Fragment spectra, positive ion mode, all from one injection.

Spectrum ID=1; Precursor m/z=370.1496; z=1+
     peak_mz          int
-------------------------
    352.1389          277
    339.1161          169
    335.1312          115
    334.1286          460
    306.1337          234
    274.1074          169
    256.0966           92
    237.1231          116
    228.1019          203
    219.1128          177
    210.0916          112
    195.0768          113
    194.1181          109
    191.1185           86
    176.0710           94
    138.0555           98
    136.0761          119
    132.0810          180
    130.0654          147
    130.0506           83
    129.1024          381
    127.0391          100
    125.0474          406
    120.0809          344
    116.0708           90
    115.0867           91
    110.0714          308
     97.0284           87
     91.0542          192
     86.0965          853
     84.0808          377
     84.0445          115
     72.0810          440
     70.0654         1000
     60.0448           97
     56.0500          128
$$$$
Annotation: Best ion formula, uncertain: C17H24NO8+. Elutes at 2.0 min.
Peak formulas, by exact mass: 56.0500 C3H6N+; 60.0448 C2H6NO+; 70.0654 C4H8N+; 72.0810 C4H10N+; 84.0445 C4H6NO+; 84.0808 C5H10N+; 86.0965 C5H12N+; 91.0542 C7H7+; 97.0284 C5H5O2+; 116.0708 C5H10NO2+; 120.0809 C8H10N+; 125.0474 C6H7NO2+•; 127.0391 C6H7O3+; 130.0506 C5H8NO3+; 130.0654 C9H8N+; 132.0810 C9H10N+; 136.0761 C8H10NO+; 138.0555 C7H8NO2+; 176.0710 C10H10NO2+; 194.1181 C11H16NO2+; 210.0916 C14H12NO+; 228.1019 C14H14NO2+; 256.0966 C15H14NO3+; 274.1074 C15H16NO4+ loss of C2H8O4; 306.1337 C16H20NO5+ loss of CH2O2 + H2O; 334.1286 C17H20NO6+ loss of 2 H2O; 352.1389 C17H22NO7+ loss of H2O

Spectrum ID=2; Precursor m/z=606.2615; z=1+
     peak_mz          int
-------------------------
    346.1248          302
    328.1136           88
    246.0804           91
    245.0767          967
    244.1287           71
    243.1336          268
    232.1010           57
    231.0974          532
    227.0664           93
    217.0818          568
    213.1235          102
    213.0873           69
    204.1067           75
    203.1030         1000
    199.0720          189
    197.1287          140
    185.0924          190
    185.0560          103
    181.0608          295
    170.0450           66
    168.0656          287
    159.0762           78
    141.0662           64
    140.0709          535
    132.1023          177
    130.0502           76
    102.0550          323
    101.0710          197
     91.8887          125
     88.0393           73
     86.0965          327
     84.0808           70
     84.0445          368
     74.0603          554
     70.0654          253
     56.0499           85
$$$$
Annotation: Ion C24H40N5O13+, likely [M+H]+ of C24H39N5O13; structure open. Likely class: Carboxylic acids and derivatives. Elutes at 2.1 min.
Peak formulas, by exact mass: 56.0499 C3H6N+; 70.0654 C4H8N+; 74.0603 C3H8NO+; 84.0445 C4H6NO+; 84.0808 C5H10N+; 86.0965 C5H12N+; 88.0393 C3H6NO2+; 101.0710 C4H9N2O+; 102.0550 C4H8NO2+; 130.0502 C5H8NO3+; 132.1023 C6H14NO2+; 140.0709 C7H10NO2+; 141.0662 C6H9N2O2+; 159.0762 C6H11N2O3+; 168.0656 C8H10NO3+; 170.0450 C7H8NO4+; 181.0608 C8H9N2O3+; 185.0560 C7H9N2O4+; 185.0924 C8H13N2O3+; 197.1287 C10H17N2O2+; 199.0720 C8H11N2O4+; 203.1030 C8H15N2O4+; 213.0873 C9H13N2O4+; 213.1235 C10H17N2O3+; 217.0818 C8H13N2O5+; 227.0664 C9H11N2O5+; 231.0974 C9H15N2O5+; 243.1336 C11H19N2O4+; 244.1287 C10H18N3O4+; 245.0767 C9H13N2O6+; 328.1136 C13H18N3O7+; 346.1248 C13H20N3O8+

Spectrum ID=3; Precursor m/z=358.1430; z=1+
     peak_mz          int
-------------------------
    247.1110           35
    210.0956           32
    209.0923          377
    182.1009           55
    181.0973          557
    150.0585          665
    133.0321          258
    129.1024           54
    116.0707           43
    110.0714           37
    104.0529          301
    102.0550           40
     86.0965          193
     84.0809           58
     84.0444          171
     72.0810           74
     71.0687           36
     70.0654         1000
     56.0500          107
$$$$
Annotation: Ion C15H24N3O5S+, likely [M+H]+ of C15H23N3O5S; structure open. Likely class: Polypeptides. Elutes at 2.1 min.
Peak formulas, by exact mass: 56.0500 C3H6N+; 70.0654 C4H8N+; 72.0810 C4H10N+; 84.0444 C4H6NO+; 84.0809 C5H10N+; 86.0965 C5H12N+; 102.0550 C4H8NO2+; 104.0529 C4H10NS+; 116.0707 C5H10NO2+; 129.1024 C6H13N2O+; 133.0321 C5H9O2S+; 150.0585 C5H12NO2S+; 181.0973 C9H13N2O2+; 209.0923 C10H13N2O3+
Possible structures (probability): Glu-Pro-Met, CSCCC(NC(=O)C1CCCN1C(=O)C(N)CCC(=O)O)C(=O)O as [M+H-H2O]+: 0.12; CSCCC(NC(=O)C1CCCN1C(=O)C1CCC(=O)N1)C(=O)O as [M+H]+ (in silico): 0.12; other: 0.76

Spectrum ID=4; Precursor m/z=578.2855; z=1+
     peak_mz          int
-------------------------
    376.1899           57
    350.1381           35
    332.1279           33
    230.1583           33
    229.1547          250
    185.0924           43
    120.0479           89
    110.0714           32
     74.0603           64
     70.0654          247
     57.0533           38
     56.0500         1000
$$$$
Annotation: Ion C24H44N5O9S+, likely [M+H]+ of C24H43N5O9S; structure open. Elutes at 2.1 min.
Peak formulas, by exact mass: 56.0500 C3H6N+; 70.0654 C4H8N+; 74.0603 C3H8NO+; 120.0479 C4H10NOS+; 185.0924 C8H13N2O3+; 229.1547 C11H21N2O3+; 376.1899 C16H30N3O5S+
Possible structures for C24H43N5O9S [M+H]+ (probability): CC(C)CC(NC(=O)C1CCCN1C(=O)C(CCS(C)=O)NC(=O)C(NC(=O)C(N)C(C)O)C(C)O)C(=O)O (in silico): 0.10; CCC(C)C(NC(=O)C1CCCN1C(=O)C(CCS(C)=O)NC(=O)C(NC(=O)C(N)C(C)O)C(C)O)C(=O)O (in silico): 0.03; other: 0.87

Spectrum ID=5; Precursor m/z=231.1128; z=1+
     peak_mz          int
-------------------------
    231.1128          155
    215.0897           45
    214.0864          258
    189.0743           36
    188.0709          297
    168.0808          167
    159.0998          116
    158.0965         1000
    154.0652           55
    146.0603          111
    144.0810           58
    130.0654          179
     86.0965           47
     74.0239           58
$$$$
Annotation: Putatively Tetrahydroharman-3-carboxylic acid (C13H14N2O2, [M+H]+): CC1NC(C(=O)O)Cc2c1[nH]c1ccccc21. Elutes at 2.1 min.
Peak formulas, by exact mass: 74.0239 C2H4NO2+; 130.0654 C9H8N+ indolylmethyl (quinolinium); 144.0810 C10H10N+ loss of C3H5NO2; 146.0603 C9H8NO+ loss of C4H7NO; 154.0652 C11H8N+ loss of C2H7NO2; 158.0965 C11H12N+ loss of C2H3NO2; 168.0808 C12H10N+ loss of CH5NO2; 188.0709 C11H10NO2+ loss of C2H5N; 214.0864 C13H12NO2+ loss of NH3; 231.1128 C13H15N2O2+ (precursor)

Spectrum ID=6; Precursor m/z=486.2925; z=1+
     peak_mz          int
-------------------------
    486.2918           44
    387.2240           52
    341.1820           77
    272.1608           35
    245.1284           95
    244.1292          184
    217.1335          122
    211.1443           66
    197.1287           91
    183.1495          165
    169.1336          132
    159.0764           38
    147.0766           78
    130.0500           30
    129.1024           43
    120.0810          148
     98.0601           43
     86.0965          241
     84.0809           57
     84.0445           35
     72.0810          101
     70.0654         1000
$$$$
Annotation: Ion C22H40N5O7+, likely [M+H]+ of C22H39N5O7; structure open. Likely class: Polypeptides. Elutes at 2.1 min.
Peak formulas, by exact mass: 70.0654 C4H8N+; 72.0810 C4H10N+; 84.0809 C5H10N+; 86.0965 C5H12N+; 98.0601 C5H8NO+; 120.0810 C8H10N+; 129.1024 C6H13N2O+; 147.0766 C5H11N2O3+; 169.1336 C9H17N2O+; 183.1495 C10H19N2O+; 197.1287 C10H17N2O2+; 211.1443 C11H19N2O2+; 217.1335 C13H17N2O+; 244.1292 C10H18N3O4+; 245.1284 C14H17N2O2+; 341.1820 C15H25N4O5+; 387.2240 C17H31N4O6+ loss of C5H9NO; 486.2918 C22H40N5O7+ (precursor)
Possible structures for C22H39N5O7 [M+H]+ (probability): CC(C)CC(NC(=O)C1CCCN1C(=O)C(N)C(C)C)C(=O)NCC(=O)NC(C(=O)O)C(C)O (in silico): 0.12; other: 0.88

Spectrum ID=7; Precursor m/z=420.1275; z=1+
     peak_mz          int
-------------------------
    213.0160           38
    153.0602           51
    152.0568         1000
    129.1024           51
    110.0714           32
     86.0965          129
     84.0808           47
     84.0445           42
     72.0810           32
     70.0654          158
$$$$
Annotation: Ion C14H23N5O8P+, likely [M+H]+ of C14H22N5O8P; structure open. Elutes at 2.2 min.
Peak formulas, by exact mass: 70.0654 C4H8N+; 84.0445 C4H6NO+; 84.0808 C5H10N+; 86.0965 C5H12N+; 129.1024 C6H13N2O+; 152.0568 C5H6N5O+

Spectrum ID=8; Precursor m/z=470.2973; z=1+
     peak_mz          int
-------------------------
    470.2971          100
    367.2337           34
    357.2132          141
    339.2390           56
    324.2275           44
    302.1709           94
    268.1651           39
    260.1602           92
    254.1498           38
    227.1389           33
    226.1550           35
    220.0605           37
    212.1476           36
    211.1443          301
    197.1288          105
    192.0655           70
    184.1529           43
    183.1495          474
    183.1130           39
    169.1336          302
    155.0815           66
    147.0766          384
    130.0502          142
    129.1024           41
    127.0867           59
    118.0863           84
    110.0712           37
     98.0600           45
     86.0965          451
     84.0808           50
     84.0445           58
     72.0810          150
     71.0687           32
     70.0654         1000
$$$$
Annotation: Ion C22H40N5O6+, likely [M+H]+ of C22H39N5O6; structure open. Elutes at 2.2 min.
Peak formulas, by exact mass: 70.0654 C4H8N+; 72.0810 C4H10N+; 84.0445 C4H6NO+; 84.0808 C5H10N+; 86.0965 C5H12N+; 98.0600 C5H8NO+; 118.0863 C5H12NO2+; 127.0867 C6H11N2O+; 129.1024 C6H13N2O+; 130.0502 C5H8NO3+; 147.0766 C5H11N2O3+; 155.0815 C7H11N2O2+; 169.1336 C9H17N2O+; 183.1495 C10H19N2O+; 192.0655 C10H10NO3+; 197.1288 C10H17N2O2+; 211.1443 C11H19N2O2+; 260.1602 C11H22N3O4+; 302.1709 C13H24N3O5+; 324.2275 C17H30N3O3+; 339.2390 C17H31N4O3+; 357.2132 C16H29N4O5+; 470.2971 C22H40N5O6+ (precursor)

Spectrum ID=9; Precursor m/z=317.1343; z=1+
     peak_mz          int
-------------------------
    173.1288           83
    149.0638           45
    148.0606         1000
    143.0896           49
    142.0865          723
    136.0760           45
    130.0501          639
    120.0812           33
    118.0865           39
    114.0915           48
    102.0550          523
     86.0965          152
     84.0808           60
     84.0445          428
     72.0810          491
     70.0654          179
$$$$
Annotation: Ion C13H21N2O7+, likely [M+H]+ of C13H20N2O7; structure open. Elutes at 2.2 min.
Peak formulas, by exact mass: 70.0654 C4H8N+; 72.0810 C4H10N+; 84.0445 C4H6NO+; 84.0808 C5H10N+; 86.0965 C5H12N+; 102.0550 C4H8NO2+; 114.0915 C6H12NO+; 130.0501 C5H8NO3+; 136.0760 C8H10NO+; 142.0865 C7H12NO2+; 148.0606 C5H10NO4+; 173.1288 C8H17N2O2+
Possible structures for C13H20N2O7 [M+H]+ (probability): CC(=O)C(=O)NC(C(=O)NC(CCC(=O)O)C(=O)O)C(C)C (in silico): 0.12; other: 0.88

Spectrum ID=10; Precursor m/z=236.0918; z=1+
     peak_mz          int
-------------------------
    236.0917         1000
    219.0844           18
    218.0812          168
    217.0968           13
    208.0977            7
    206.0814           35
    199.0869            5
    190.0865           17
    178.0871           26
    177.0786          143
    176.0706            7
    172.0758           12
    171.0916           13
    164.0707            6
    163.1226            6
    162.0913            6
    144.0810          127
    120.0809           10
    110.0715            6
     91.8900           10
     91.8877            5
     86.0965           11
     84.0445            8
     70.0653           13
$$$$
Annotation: The ion is C12H14NO4+. Elutes at 2.2 min.
Peak formulas, by exact mass: 70.0653 C4H8N+; 84.0445 C4H6NO+; 120.0809 C8H10N+; 144.0810 C10H10N+ loss of C2H4O4; 172.0758 C11H10NO+ loss of CH2O2 + H2O; 176.0706 C10H10NO2+ loss of C2H4O2; 177.0786 C10H11NO2+•; 178.0871 C10H12NO2+ loss of C2H2O2; 190.0865 C11H12NO2+ loss of CH2O2; 206.0814 C11H12NO3+ loss of CH2O; 208.0977 C11H14NO3+ loss of CO; 218.0812 C12H12NO3+ loss of H2O; 236.0917 C12H14NO4+ (precursor)

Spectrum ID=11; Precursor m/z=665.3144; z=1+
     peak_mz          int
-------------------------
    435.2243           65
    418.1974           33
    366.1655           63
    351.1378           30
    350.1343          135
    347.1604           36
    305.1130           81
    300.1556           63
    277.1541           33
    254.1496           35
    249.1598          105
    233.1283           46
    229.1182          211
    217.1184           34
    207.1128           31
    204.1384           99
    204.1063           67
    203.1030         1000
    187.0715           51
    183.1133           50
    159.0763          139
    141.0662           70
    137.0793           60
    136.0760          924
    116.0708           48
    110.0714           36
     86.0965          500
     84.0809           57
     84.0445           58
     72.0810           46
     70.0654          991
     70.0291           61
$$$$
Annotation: Ion C30H45N6O11+, likely [M+H]+ of C30H44N6O11; structure open. Likely class: Polypeptides. Elutes at 2.2 min.
Peak formulas, by exact mass: 70.0291 C3H4NO+; 70.0654 C4H8N+; 72.0810 C4H10N+; 84.0445 C4H6NO+; 84.0809 C5H10N+; 86.0965 C5H12N+; 116.0708 C5H10NO2+; 136.0760 C8H10NO+; 141.0662 C6H9N2O2+; 159.0763 C6H11N2O3+; 183.1133 C9H15N2O2+; 187.0715 C7H11N2O4+; 203.1030 C8H15N2O4+; 204.1384 C13H18NO+; 229.1182 C10H17N2O4+; 233.1283 C13H17N2O2+; 249.1598 C14H21N2O2+; 300.1556 C13H22N3O5+; 305.1130 C15H17N2O5+; 350.1343 C16H20N3O6+; 366.1655 C17H24N3O6+
Possible structures for C30H44N6O11 [M+H]+ (probability): CC(C)CC(N)C(=O)NC(CC(=O)O)C(=O)NC(C)C(=O)NC(Cc1ccc(O)cc1)C(=O)N1CCCC1C(=O)NC(CO)C(=O)O (in silico): 0.14; other: 0.86

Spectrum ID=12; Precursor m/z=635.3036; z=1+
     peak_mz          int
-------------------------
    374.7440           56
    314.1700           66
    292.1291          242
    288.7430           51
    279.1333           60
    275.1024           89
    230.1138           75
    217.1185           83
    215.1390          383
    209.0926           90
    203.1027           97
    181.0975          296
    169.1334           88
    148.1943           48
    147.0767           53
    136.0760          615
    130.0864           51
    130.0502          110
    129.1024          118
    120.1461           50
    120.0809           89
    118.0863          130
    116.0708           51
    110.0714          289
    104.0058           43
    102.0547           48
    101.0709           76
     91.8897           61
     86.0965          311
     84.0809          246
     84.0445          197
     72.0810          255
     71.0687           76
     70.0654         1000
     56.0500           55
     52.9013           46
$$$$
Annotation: Ion C29H43N6O10+, likely [M+H]+ of C29H42N6O10; structure open. Likely class: Carboxylic acids and derivatives. Elutes at 2.2 min.
Peak formulas, by exact mass: 56.0500 C3H6N+; 70.0654 C4H8N+; 72.0810 C4H10N+; 84.0445 C4H6NO+; 84.0809 C5H10N+; 86.0965 C5H12N+; 101.0709 C4H9N2O+; 102.0547 C4H8NO2+; 110.0714 C5H8N3+; 116.0708 C5H10NO2+; 118.0863 C5H12NO2+; 120.0809 C8H10N+; 129.1024 C6H13N2O+; 130.0502 C5H8NO3+; 130.0864 C6H12NO2+; 136.0760 C8H10NO+; 147.0767 C5H11N2O3+; 169.1334 C9H17N2O+; 181.0975 C9H13N2O2+; 203.1027 C8H15N2O4+; 209.0926 C10H13N2O3+; 215.1390 C10H19N2O3+; 217.1185 C9H17N2O4+; 230.1138 C9H16N3O4+; 275.1024 C14H15N2O4+; 279.1333 C14H19N2O4+; 292.1291 C14H18N3O4+
Possible structures for C29H42N6O10 [M+H]+ (probability): CC(C)C(NC(=O)C1CCCN1C(=O)C(CCC(=O)O)NC(=O)C(CCC(N)=O)NC(=O)C(N)Cc1ccc(O)cc1)C(=O)O (in silico): 0.22; other: 0.78

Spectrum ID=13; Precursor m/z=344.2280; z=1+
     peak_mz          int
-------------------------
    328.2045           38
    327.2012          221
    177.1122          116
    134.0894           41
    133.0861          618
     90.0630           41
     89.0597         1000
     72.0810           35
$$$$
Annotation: Best structure, with high confidence: heptaethylene glycol, OCCOCCOCCOCCOCCOCCOCCO (C14H30O8, [M+NH4]+). Elutes at 2.2 min.
Peak formulas, by exact mass: 89.0597 C4H9O2+; 133.0861 C6H13O3+; 177.1122 C8H17O4+; 327.2012 C14H31O8+ loss of NH3
Possible structures for C14H30O8 [M+NH4]+ (probability): heptaethylene glycol, OCCOCCOCCOCCOCCOCCOCCO: 0.96; other: 0.04

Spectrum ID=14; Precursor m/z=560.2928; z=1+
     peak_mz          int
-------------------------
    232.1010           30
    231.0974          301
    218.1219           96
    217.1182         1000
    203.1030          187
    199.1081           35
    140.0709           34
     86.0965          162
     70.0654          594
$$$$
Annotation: The ion is C24H42N5O10+. Likely class: Polypeptides. Elutes at 2.2 min.
Peak formulas, by exact mass: 70.0654 C4H8N+; 86.0965 C5H12N+; 203.1030 C8H15N2O4+; 217.1182 C9H17N2O4+; 231.0974 C9H15N2O5+

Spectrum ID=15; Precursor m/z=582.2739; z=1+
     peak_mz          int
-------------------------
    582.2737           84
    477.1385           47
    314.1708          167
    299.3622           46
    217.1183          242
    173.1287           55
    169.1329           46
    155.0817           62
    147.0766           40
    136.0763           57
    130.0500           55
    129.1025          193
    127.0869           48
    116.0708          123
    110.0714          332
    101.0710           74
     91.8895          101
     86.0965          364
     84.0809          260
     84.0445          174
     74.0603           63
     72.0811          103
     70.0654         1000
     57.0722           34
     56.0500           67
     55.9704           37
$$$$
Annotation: Ion C24H41N5NaO10+, likely [M+Na]+ of C24H41N5O10; structure open. Likely class: Polypeptides. Another ion of the same compound would help confirm this. Elutes at 2.2 min.
Peak formulas, by exact mass: 56.0500 C3H6N+; 70.0654 C4H8N+; 72.0811 C4H10N+; 74.0603 C3H8NO+; 84.0445 C4H6NO+; 84.0809 C5H10N+; 86.0965 C5H12N+; 101.0710 C4H9N2O+; 110.0714 C5H8N3+; 116.0708 C5H10NO2+; 127.0869 C6H11N2O+; 129.1025 C6H13N2O+; 130.0500 C5H8NO3+; 136.0763 C8H10NO+; 147.0766 C5H11N2O3+; 155.0817 C7H11N2O2+; 169.1329 C9H17N2O+; 173.1287 C8H17N2O2+; 217.1183 C9H17N2O4+; 314.1708 C14H24N3O5+; 582.2737 C24H41N5NaO10+ (precursor)

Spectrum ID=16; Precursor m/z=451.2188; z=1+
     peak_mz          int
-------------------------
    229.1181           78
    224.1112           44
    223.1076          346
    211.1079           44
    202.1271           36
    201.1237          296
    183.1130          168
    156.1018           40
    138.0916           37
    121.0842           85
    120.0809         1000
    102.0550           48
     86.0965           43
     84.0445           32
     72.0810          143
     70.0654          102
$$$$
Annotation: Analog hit: Glu-Val-Phe | CC(C)C(NC(=O)C(N)CCC(=O)O)C(=O)NC(Cc1ccccc1)C(=O)O | [M+H]+ | delta +57.0215 | +C2H3NO. 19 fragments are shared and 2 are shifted. That gives C21H30N4O7 ([M+H]+). Elutes at 2.2 min.
Peak formulas, by exact mass: 70.0654 C4H8N+; 72.0810 C4H10N+; 84.0445 C4H6NO+; 86.0965 C5H12N+; 102.0550 C4H8NO2+; 120.0809 C8H10N+; 138.0916 C8H12NO+; 156.1018 C8H14NO2+; 183.1130 C9H15N2O2+; 201.1237 C9H17N2O3+; 211.1079 C10H15N2O3+; 223.1076 C11H15N2O3+; 229.1181 C10H17N2O4+

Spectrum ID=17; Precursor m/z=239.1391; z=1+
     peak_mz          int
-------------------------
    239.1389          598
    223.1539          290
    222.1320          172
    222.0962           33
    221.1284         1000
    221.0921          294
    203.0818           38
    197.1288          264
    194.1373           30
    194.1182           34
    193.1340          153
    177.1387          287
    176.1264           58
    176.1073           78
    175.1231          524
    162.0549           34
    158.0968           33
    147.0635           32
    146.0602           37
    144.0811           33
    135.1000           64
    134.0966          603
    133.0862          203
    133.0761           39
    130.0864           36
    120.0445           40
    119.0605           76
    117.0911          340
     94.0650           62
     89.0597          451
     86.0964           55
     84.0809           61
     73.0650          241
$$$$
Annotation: The ion is C12H19N2O3+. Elutes at 2.3 min.
Peak formulas, by exact mass: 73.0650 C4H9O+; 84.0809 C5H10N+; 86.0964 C5H12N+; 94.0650 C6H8N+; 117.0911 C6H13O2+; 119.0605 C7H7N2+; 134.0966 C9H12N+; 175.1231 C11H15N2+ loss of CH2O2 + H2O; 176.1073 C11H14NO+ loss of CH5NO2; 177.1387 C11H17N2+ loss of CH2O3; 193.1340 C11H17N2O+ loss of CH2O2; 197.1288 C10H17N2O2+ loss of C2H2O; 221.1284 C12H17N2O2+ loss of H2O; 239.1389 C12H19N2O3+ (precursor)

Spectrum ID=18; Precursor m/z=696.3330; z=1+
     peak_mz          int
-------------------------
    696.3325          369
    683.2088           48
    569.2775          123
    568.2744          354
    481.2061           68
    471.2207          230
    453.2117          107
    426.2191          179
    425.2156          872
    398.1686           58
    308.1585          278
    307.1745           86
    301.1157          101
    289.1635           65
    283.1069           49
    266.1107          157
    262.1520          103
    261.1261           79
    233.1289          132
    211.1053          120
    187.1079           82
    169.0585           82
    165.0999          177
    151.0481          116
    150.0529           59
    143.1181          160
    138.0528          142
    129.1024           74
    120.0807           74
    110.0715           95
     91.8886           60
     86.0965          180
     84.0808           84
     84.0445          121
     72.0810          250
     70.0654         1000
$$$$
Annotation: Ion C32H47N7NaO9+, likely [M+Na]+ of C32H47N7O9; structure open. Elutes at 2.3 min.
Peak formulas, by exact mass: 70.0654 C4H8N+; 72.0810 C4H10N+; 84.0445 C4H6NO+; 84.0808 C5H10N+; 86.0965 C5H12N+; 110.0715 C5H8N3+; 120.0807 C8H10N+; 129.1024 C6H13N2O+; 143.1181 C7H15N2O+; 151.0481 C5H8N2NaO2+; 165.0999 C7H14N2NaO+; 169.0585 C5H10N2NaO3+; 187.1079 C8H15N2O3+; 211.1053 C8H16N2NaO3+; 233.1289 C13H17N2O2+; 266.1107 C10H17N3NaO4+; 289.1635 C13H22N4NaO2+; 301.1157 C14H18N2NaO4+; 308.1585 C13H23N3NaO4+; 696.3325 C32H47N7NaO9+ (precursor)
Possible structures for C32H47N7O9 [M+Na]+ (probability): CC(N)C(=O)NC(C(=O)N1CCCC1C(=O)NC(Cc1ccc(O)cc1)C(=O)N1CCCC1C(=O)NC(CCC(N)=O)C(=O)O)C(C)C: 0.12; CCC(C)C(NC(=O)CN)C(=O)N1CCCC1C(=O)NC(Cc1ccc(O)cc1)C(=O)N1CCCC1C(=O)NC(CCC(N)=O)C(=O)O (in silico): 0.03; other: 0.85

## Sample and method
Sample origin: Lactobacillus gasseri
MS platform: Q Exactive
Preparation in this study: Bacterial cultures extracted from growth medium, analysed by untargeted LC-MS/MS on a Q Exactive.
Time: 72 h
Strain: G000014425 | Lactobacillus gasseri MV-22
Treatment: bile acids added
Material: bacterial culture
Study: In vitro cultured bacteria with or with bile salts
Keywords: Bile acids, Mono-culture
